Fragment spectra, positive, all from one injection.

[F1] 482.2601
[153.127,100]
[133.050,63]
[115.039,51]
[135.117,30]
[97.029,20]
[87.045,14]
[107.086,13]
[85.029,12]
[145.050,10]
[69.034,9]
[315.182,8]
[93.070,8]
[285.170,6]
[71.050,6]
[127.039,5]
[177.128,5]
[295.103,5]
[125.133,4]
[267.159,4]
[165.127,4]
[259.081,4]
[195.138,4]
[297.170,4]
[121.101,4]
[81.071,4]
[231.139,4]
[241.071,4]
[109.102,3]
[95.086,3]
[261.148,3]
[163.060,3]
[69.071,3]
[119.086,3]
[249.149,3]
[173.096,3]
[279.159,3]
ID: C21H40NO11+; most likely C21H36O11 as [M+NH4]+. No structure assigned. (p = 0.99). RT 258 s.
Annotated peaks: 69.034 = C4H5O+ | 71.050 = C4H7O+ | 85.029 = C4H5O2+ | 87.045 = C4H7O2+ | 93.070 = C7H9+ | 97.029 = C5H5O2+ | 107.086 = C8H11+ | 115.039 = C5H7O3+ | 125.133 = C9H17+ | 127.039 = C6H7O3+ | 133.050 = C5H9O4+ | 135.117 = C10H15+ | 145.050 = C6H9O4+ | 153.127 = C10H17O+ | 165.127 = C11H17O+ | 177.128 = C12H17O+ | 259.081 = C11H15O7+ | 285.170 = C15H25O5+ loss of C6H15NO6 | 295.103 = C11H19O9+ loss of C10H21NO2 | 315.182 = C16H27O6+ loss of C5H13NO5

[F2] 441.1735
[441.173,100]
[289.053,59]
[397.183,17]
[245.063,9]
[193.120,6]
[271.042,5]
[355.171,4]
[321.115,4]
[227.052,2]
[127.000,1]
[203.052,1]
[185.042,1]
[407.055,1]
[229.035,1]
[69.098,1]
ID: C19H30NaO10+; most likely C19H30O10 as [M+Na]+. No structure assigned. (p = 0.97). RT 258 s.
Chance of each structure for C19H30O10 [M+Na]+: CC(C)C1=CC(OC2OC(COC(=O)CC(=O)O)C(O)C(O)C2O)C(C)(O)CC1, p=0.17 | C=CC(C)(O)CCC=C(C)COC1OC(COC(=O)CC(=O)O)C(O)C(O)C1O (in silico), p=0.05 | none of these, p=0.78
Annotated peaks: 193.120 = C10H18NaO2+ | 245.063 = C8H14NaO7+ loss of C11H16O3 | 271.042 = C9H12NaO8+ loss of C10H18O2 | 289.053 = C9H14NaO9+ loss of C10H16O | 321.115 = C11H22NaO9+ loss of C8H8O | 397.183 = C18H30NaO8+ loss of CO2 | 441.173 = C19H30NaO10+ (precursor)

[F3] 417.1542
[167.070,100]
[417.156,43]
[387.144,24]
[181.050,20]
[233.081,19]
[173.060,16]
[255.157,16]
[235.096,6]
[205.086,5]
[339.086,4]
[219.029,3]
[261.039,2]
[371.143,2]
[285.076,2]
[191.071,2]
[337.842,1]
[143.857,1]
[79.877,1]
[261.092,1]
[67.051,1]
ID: Ion formula C22H25O8+; adduct and structure open. Likely class: Furanoid lignans. (p = 0.99). RT 259 s.
Chance of each structure for C22H26O9 [M+H-H2O]+: Ciwujiatone, COc1cc(C(=O)C2COC(c3cc(OC)c(O)c(OC)c3)C2CO)cc(OC)c1O, p=0.17 | none of these, p=0.83
Annotated peaks: 167.070 = C9H11O3+ | 173.060 = C11H9O2+ | 181.050 = C9H9O4+ | 205.086 = C12H13O3+ | 233.081 = C13H13O4+ loss of C9H12O4 | 235.096 = C13H15O4+ loss of C9H10O4 | 339.086 = C19H15O6+ loss of C3H10O2 | 387.144 = C21H23O7+ loss of CH2O | 417.156 = C22H25O8+ (precursor)

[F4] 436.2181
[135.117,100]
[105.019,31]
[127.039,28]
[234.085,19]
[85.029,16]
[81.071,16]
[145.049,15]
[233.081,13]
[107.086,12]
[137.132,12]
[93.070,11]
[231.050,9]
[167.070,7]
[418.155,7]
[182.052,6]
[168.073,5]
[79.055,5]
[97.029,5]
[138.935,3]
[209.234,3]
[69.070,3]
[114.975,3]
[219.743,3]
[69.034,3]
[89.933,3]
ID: C19H34NO10+; most likely C19H30O10 as [M+NH4]+. No structure assigned. Likely class: Prenol lipids. (p = 0.95). RT 260 s.
Annotated peaks: 79.055 = C6H7+ | 81.071 = C6H9+ | 85.029 = C4H5O2+ | 93.070 = C7H9+ | 97.029 = C5H5O2+ | 105.019 = C3H5O4+ | 107.086 = C8H11+ | 127.039 = C6H7O3+ | 135.117 = C10H15+ | 137.132 = C10H17+ | 145.049 = C6H9O4+ | 167.070 = C9H11O3+ | 231.050 = C9H11O7+ | 233.081 = C13H13O4+

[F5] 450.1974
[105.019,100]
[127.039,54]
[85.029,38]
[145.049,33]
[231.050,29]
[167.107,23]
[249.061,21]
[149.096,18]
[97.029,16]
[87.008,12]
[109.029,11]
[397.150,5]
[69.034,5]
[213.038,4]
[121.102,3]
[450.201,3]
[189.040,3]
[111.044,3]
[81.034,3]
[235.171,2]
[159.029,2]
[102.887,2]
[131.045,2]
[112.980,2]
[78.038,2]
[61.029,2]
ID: C19H32NO11+; most likely C19H28O11 as [M+NH4]+. No structure assigned. (p = 0.99). RT 260 s.
Annotated peaks: 69.034 = C4H5O+ | 85.029 = C4H5O2+ | 87.008 = C3H3O3+ | 97.029 = C5H5O2+ | 105.019 = C3H5O4+ | 109.029 = C6H5O2+ | 127.039 = C6H7O3+ | 145.049 = C6H9O4+ | 149.096 = C10H13O+ | 167.107 = C10H15O2+ | 231.050 = C9H11O7+ | 249.061 = C9H13O8+ | 397.150 = C19H25O9+ loss of 2 H2O + NH3 | 450.201 = C19H32NO11+ (precursor)

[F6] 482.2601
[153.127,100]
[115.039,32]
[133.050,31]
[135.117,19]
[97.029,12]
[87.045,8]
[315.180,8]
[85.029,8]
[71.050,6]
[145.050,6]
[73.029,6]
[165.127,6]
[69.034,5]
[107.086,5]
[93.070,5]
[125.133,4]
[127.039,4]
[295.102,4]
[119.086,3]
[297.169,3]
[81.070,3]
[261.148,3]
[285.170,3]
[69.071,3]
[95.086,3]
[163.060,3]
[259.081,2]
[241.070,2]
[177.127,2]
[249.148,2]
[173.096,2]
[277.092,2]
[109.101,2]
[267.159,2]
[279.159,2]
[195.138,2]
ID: C21H40NO11+; most likely C21H36O11 as [M+NH4]+. No structure assigned. (p = 0.96). RT 261 s.
Chance of each structure for C21H36O11 [M+NH4]+: C=CC1(C)CCC(C(C)(C)OC2OC(COC3OCC(O)(CO)C3O)C(O)C(O)C2O)O1, p=0.13 | CC1(C)C2CCC(O)(COC3OC(COC4OCC(O)(CO)C4O)C(O)C(O)C3O)C1C2, p=0.04 | CC1(C)OC2(C)CCC1CC2OC1OC(COC2OCC(O)(CO)C2O)C(O)C(O)C1O, p=0.04 | Linalool oxide D 3-[apiosyl-(1->6)-glucoside], C=CC1(C)CCC(OC2OC(COC3OCC(O)(CO)C3O)C(O)C(O)C2O)C(C)(C)O1, p=0.04 | none of these, p=0.75
Annotated peaks: 69.034 = C4H5O+ | 71.050 = C4H7O+ | 73.029 = C3H5O2+ | 85.029 = C4H5O2+ | 87.045 = C4H7O2+ | 93.070 = C7H9+ | 97.029 = C5H5O2+ | 107.086 = C8H11+ | 115.039 = C5H7O3+ | 125.133 = C9H17+ | 127.039 = C6H7O3+ | 133.050 = C5H9O4+ | 135.117 = C10H15+ | 145.050 = C6H9O4+ | 153.127 = C10H17O+ | 165.127 = C11H17O+ | 315.180 = C16H27O6+ loss of C5H13NO5

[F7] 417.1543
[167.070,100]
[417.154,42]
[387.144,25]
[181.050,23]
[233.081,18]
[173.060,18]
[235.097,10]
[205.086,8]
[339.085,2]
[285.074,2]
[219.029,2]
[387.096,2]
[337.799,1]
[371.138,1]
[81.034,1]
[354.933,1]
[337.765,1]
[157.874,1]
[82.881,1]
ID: Ion formula C22H25O8+; adduct and structure open. Likely class: Furanoid lignans. (p = 0.99). RT 261 s.
Chance of each structure for C22H26O9 [M+H-H2O]+: Ciwujiatone, COc1cc(C(=O)C2COC(c3cc(OC)c(O)c(OC)c3)C2CO)cc(OC)c1O, p=0.18 | none of these, p=0.82
Annotated peaks: 167.070 = C9H11O3+ | 173.060 = C11H9O2+ | 181.050 = C9H9O4+ | 205.086 = C12H13O3+ | 233.081 = C13H13O4+ loss of C9H12O4 | 235.097 = C13H15O4+ loss of C9H10O4 | 387.144 = C21H23O7+ loss of CH2O | 417.154 = C22H25O8+ (precursor)

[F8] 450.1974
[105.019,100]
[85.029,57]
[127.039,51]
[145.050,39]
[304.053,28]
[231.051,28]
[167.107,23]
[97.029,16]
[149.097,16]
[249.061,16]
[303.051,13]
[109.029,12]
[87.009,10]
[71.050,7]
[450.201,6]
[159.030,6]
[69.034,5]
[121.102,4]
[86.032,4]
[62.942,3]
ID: C19H32NO11+; most likely C19H28O11 as [M+NH4]+. No structure assigned. (p = 0.99). RT 262 s.
Annotated peaks: 69.034 = C4H5O+ | 71.050 = C4H7O+ | 85.029 = C4H5O2+ | 87.009 = C3H3O3+ | 97.029 = C5H5O2+ | 105.019 = C3H5O4+ | 109.029 = C6H5O2+ | 121.102 = C9H13+ | 127.039 = C6H7O3+ | 145.050 = C6H9O4+ | 149.097 = C10H13O+ | 167.107 = C10H15O2+ | 231.051 = C9H11O7+ | 249.061 = C9H13O8+ | 450.201 = C19H32NO11+ (precursor)

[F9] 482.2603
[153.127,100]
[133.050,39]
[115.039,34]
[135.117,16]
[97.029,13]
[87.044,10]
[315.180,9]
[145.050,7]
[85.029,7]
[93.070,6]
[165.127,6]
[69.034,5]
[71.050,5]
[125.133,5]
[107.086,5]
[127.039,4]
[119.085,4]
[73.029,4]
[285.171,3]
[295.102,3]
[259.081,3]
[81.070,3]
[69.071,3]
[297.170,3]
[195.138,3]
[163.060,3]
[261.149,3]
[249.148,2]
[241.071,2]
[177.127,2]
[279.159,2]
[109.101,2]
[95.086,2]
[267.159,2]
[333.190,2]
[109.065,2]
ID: C21H40NO11+; most likely C21H36O11 as [M+NH4]+. No structure assigned. (p = 0.95). RT 262 s.
Chance of each structure for C21H36O11 [M+NH4]+: C=CC1(C)CCC(C(C)(C)OC2OC(COC3OCC(O)(CO)C3O)C(O)C(O)C2O)O1, p=0.13 | CC1(C)C2CCC(O)(COC3OC(COC4OCC(O)(CO)C4O)C(O)C(O)C3O)C1C2, p=0.04 | CC1(C)OC2(C)CCC1CC2OC1OC(COC2OCC(O)(CO)C2O)C(O)C(O)C1O, p=0.04 | Linalool oxide D 3-[apiosyl-(1->6)-glucoside], C=CC1(C)CCC(OC2OC(COC3OCC(O)(CO)C3O)C(O)C(O)C2O)C(C)(C)O1, p=0.04 | none of these, p=0.75
Annotated peaks: 69.034 = C4H5O+ | 71.050 = C4H7O+ | 85.029 = C4H5O2+ | 87.044 = C4H7O2+ | 93.070 = C7H9+ | 97.029 = C5H5O2+ | 107.086 = C8H11+ | 115.039 = C5H7O3+ | 125.133 = C9H17+ | 127.039 = C6H7O3+ | 133.050 = C5H9O4+ | 135.117 = C10H15+ | 145.050 = C6H9O4+ | 153.127 = C10H17O+ | 165.127 = C11H17O+ | 315.180 = C16H27O6+ loss of C5H13NO5

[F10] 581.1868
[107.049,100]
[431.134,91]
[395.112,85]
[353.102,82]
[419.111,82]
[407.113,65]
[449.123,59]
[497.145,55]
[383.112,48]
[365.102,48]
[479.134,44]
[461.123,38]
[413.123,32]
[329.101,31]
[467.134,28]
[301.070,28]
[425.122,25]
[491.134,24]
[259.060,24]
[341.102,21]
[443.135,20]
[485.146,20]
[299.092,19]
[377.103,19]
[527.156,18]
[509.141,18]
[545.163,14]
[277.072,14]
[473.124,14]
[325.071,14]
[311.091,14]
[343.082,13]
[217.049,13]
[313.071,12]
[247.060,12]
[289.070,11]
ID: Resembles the [M+H-H2O]+ spectrum of 1-[2,4,6-Trihydroxy-3,5-bis(beta-D-glucopyranosyl)phenyl]-3-phenyl-1-propanone (O=C(CCc1ccccc1)c1c(O)c(C2OC(CO)C(O)C(O)C2O)c(O)c(C2OC(CO)C(O)C(O)C2O)c1O, m/z 565.1916); the precursor differs by +O. Ion formula C27H33O14+. Likely change: an extra oxygen (hydroxylated or oxidized form). Treat the relationship as a lead only. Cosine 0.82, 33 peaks. RT 263 s.
Annotated peaks: 107.049 = C7H7O+ | 217.049 = C12H9O4+ | 247.060 = C13H11O5+ | 299.092 = C17H15O5+ | 311.091 = C18H15O5+ | 329.101 = C18H17O6+ | 341.102 = C19H17O6+ | 353.102 = C20H17O6+ | 383.112 = C21H19O7+ loss of C6H14O7 | 413.123 = C22H21O8+ loss of C5H12O6 | 419.111 = C24H19O7+ loss of C3H14O7 | 431.134 = C22H23O9+ loss of C5H10O5 | 443.135 = C23H23O9+ loss of C4H10O5 | 449.123 = C25H21O8+ loss of C2H12O6 | 467.134 = C25H23O9+ loss of C2H10O5 | 479.134 = C26H23O9+ loss of CH10O5 | 485.146 = C25H25O10+ loss of C2H8O4 | 491.134 = C27H23O9+ loss of H10O5 | 497.145 = C26H25O10+ loss of CH8O4 | 527.156 = C27H27O11+ loss of 3 H2O

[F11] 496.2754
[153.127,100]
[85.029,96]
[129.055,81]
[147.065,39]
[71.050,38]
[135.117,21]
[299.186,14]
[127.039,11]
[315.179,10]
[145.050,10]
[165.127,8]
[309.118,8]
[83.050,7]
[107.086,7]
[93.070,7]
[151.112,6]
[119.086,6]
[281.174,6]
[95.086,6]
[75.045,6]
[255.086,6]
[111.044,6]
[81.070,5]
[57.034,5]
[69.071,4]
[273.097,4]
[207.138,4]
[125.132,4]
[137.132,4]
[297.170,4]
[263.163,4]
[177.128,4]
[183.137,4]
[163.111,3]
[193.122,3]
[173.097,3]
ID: C22H42NO11+; most likely C22H38O11 as [M+NH4]+. No structure assigned. (p = 0.97). RT 265 s.
Annotated peaks: 57.034 = C3H5O+ | 69.071 = C5H9+ | 71.050 = C4H7O+ | 75.045 = C3H7O2+ | 81.070 = C6H9+ | 83.050 = C5H7O+ | 85.029 = C4H5O2+ | 93.070 = C7H9+ | 95.086 = C7H11+ | 107.086 = C8H11+ | 111.044 = C6H7O2+ | 119.086 = C9H11+ | 125.132 = C9H17+ | 127.039 = C6H7O3+ | 129.055 = C6H9O3+ | 135.117 = C10H15+ | 137.132 = C10H17+ | 145.050 = C6H9O4+ | 147.065 = C6H11O4+ | 151.112 = C10H15O+ | 153.127 = C10H17O+ | 165.127 = C11H17O+ | 207.138 = C13H19O2+ | 255.086 = C12H15O6+ | 299.186 = C16H27O5+ loss of C6H15NO6 | 309.118 = C12H21O9+ loss of C10H21NO2 | 315.179 = C16H27O6+ loss of C6H15NO5

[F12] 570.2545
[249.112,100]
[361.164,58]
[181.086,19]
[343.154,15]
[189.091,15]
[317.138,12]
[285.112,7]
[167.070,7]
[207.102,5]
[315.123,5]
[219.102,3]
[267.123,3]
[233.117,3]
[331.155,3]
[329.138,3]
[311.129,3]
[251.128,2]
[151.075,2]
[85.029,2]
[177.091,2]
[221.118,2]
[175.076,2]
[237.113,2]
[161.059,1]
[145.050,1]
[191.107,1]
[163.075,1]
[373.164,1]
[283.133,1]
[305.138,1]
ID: C27H40NO12+; most likely C27H36O12 as [M+NH4]+. No structure assigned. (p = 0.96). RT 266 s.
Annotated peaks: 167.070 = C9H11O3+ | 181.086 = C10H13O3+ | 189.091 = C12H13O2+ | 207.102 = C12H15O3+ | 249.112 = C14H17O4+ | 285.112 = C17H17O4+ | 315.123 = C18H19O5+ | 317.138 = C18H21O5+ | 343.154 = C20H23O5+ | 361.164 = C20H25O6+

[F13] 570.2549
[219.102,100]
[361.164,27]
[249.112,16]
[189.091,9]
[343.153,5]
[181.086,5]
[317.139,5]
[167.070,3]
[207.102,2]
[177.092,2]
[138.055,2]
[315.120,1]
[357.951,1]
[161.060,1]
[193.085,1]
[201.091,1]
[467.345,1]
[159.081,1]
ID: C27H40NO12+; most likely C27H36O12 as [M+NH4]+. No structure assigned. (p = 0.99). RT 269 s.
Annotated peaks: 181.086 = C10H13O3+ | 189.091 = C12H13O2+ | 219.102 = C13H15O3+ | 249.112 = C14H17O4+ | 317.139 = C18H21O5+ | 343.153 = C20H23O5+ | 361.164 = C20H25O6+

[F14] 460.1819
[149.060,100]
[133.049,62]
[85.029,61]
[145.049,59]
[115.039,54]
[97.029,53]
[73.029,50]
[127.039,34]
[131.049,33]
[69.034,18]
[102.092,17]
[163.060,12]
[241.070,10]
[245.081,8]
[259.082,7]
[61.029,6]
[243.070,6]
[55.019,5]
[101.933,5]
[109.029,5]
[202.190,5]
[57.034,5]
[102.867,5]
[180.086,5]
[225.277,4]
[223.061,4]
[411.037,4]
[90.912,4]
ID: Ion formula C20H30NO11+; adduct and structure open. (p = 1.00). RT 269 s.
Annotated peaks: 55.019 = C3H3O+ | 57.034 = C3H5O+ | 61.029 = C2H5O2+ | 69.034 = C4H5O+ | 73.029 = C3H5O2+ | 85.029 = C4H5O2+ | 97.029 = C5H5O2+ | 109.029 = C6H5O2+ | 115.039 = C5H7O3+ | 127.039 = C6H7O3+ | 131.049 = C9H7O+ | 133.049 = C5H9O4+ | 145.049 = C6H9O4+ | 149.060 = C9H9O2+ | 163.060 = C6H11O5+ | 180.086 = C6H14NO5+ | 223.061 = C11H11O5+ | 241.070 = C11H13O6+ | 245.081 = C14H13O4+ | 259.082 = C11H15O7+

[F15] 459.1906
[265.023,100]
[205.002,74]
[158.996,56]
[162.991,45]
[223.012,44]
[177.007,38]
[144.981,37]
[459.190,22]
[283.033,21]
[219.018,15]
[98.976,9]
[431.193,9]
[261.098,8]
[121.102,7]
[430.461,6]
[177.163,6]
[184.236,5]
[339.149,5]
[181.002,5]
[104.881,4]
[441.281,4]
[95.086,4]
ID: Not annotated. RT 272 s.

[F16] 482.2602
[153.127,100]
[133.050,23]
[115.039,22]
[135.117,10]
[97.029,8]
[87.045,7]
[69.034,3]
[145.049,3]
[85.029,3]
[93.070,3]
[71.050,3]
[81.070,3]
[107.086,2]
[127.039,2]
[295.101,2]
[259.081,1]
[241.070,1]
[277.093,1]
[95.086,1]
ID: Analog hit: a known compound | CC(O)C=CC1C(C)CC(OC2OC(COC3OCC(O)(CO)C3O)C(O)C(O)C2O)CC1(C)C | [M+NH4]+ | delta -42.0470 | -C3H6. Formula C21H36O11, [M+NH4]+. The scaffold is a hypothesis. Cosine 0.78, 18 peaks. RT 273 s.
Annotated peaks: 69.034 = C4H5O+ | 81.070 = C6H9+ | 85.029 = C4H5O2+ | 87.045 = C4H7O2+ | 93.070 = C7H9+ | 95.086 = C7H11+ | 97.029 = C5H5O2+ | 107.086 = C8H11+ | 115.039 = C5H7O3+ | 127.039 = C6H7O3+ | 133.050 = C5H9O4+ | 135.117 = C10H15+ | 145.049 = C6H9O4+ | 153.127 = C10H17O+ | 241.070 = C11H13O6+ | 259.081 = C11H15O7+ | 277.093 = C11H17O8+

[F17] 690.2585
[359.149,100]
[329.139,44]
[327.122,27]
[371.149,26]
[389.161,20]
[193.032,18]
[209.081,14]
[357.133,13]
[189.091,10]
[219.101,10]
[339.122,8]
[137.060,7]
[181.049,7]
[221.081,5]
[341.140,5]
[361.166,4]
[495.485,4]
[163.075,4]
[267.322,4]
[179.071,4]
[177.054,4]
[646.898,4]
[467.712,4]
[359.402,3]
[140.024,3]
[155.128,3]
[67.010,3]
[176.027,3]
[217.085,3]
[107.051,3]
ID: Ion formula C28H45NNaO17+; adduct and structure open. Another ion of the same compound would help confirm this. (p = 0.91). RT 274 s.
Annotated peaks: 137.060 = C8H9O2+ | 181.049 = C9H9O4+ | 189.091 = C12H13O2+ | 193.032 = C4H10NaO7+ | 209.081 = C11H13O4+ | 219.101 = C13H15O3+ | 221.081 = C12H13O4+ | 329.139 = C19H21O5+ | 339.122 = C20H19O5+ | 341.140 = C20H21O5+ | 357.133 = C20H21O6+ | 359.149 = C20H23O6+ | 361.166 = C20H25O6+ | 371.149 = C21H23O6+

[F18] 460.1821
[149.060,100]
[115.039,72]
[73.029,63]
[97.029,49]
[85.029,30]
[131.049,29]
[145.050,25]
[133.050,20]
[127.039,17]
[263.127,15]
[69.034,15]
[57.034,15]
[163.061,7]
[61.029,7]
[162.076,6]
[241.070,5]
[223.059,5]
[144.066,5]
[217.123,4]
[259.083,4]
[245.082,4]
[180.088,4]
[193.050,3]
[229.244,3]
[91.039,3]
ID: C20H30NO11+; most likely C20H26O11 as [M+NH4]+. No structure assigned. (p = 1.00). RT 274 s.
Chance of each structure for C20H26O11 [M+NH4]+: O=C(C=Cc1ccccc1)OC1OC(COC2OCC(O)C(O)C2O)C(O)C(O)C1O, p=0.49 | 1-O-E-Cinnamoyl-(6-arabinosylglucose), O=C(C=Cc1ccccc1)OC1OC(COC2OC(CO)C(O)C2O)C(O)C(O)C1O, p=0.05 | none of these, p=0.46
Annotated peaks: 57.034 = C3H5O+ | 61.029 = C2H5O2+ | 69.034 = C4H5O+ | 73.029 = C3H5O2+ | 85.029 = C4H5O2+ | 97.029 = C5H5O2+ | 115.039 = C5H7O3+ | 127.039 = C6H7O3+ | 131.049 = C9H7O+ | 133.050 = C5H9O4+ | 145.050 = C6H9O4+ | 149.060 = C9H9O2+ | 162.076 = C6H12NO4+ | 163.061 = C6H11O5+ | 217.123 = C14H17O2+ | 223.059 = C11H11O5+ | 241.070 = C11H13O6+ | 263.127 = C15H19O4+ loss of C5H11NO7

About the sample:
Organism or sample type: Camellia japonica
Instrument: Orbitrap Fusion
Sample metadata: material: leaf; setting: botanical garden, adult live plants
Title: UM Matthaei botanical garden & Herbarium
